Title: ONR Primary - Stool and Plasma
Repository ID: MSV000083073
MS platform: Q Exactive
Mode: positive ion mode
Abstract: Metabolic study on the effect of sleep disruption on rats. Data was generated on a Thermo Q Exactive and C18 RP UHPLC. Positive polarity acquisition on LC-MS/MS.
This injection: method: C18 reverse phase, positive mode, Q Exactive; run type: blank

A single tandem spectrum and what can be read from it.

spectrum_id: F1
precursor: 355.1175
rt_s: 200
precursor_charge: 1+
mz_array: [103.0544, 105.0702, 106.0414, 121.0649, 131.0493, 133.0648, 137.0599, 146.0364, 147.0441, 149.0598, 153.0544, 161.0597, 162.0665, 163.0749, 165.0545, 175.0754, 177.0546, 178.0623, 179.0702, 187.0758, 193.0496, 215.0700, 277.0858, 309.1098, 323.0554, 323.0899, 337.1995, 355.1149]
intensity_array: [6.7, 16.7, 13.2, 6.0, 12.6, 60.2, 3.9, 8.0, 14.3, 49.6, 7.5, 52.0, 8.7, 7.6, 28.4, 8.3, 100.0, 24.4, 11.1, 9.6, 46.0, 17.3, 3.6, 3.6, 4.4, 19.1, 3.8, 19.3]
label: ["C8H7+", "C8H9+", "C7H6O+•", "C8H9O+", "C9H7O+", "C9H9O+", null, null, "C9H7O2+", "C9H9O2+", "C8H9O3+", "C10H9O2+", null, "C10H11O2+", "C9H9O3+", "C11H11O2+", "C10H9O3+", "C10H10O3+•", "C10H11O3+", "C12H11O2+", "C10H9O4+", "C13H11O3+", null, null, null, null, null, "precursor"]
-> C20H19O6+; most likely C20H18O6 as [M+H]+. No structure assigned. Confidence 0.78.
Candidates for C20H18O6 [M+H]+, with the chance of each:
COc1cc(C=C(C=O)Oc2ccc(C=CC=O)cc2OC)ccc1O, p=23%
something else, p=77%
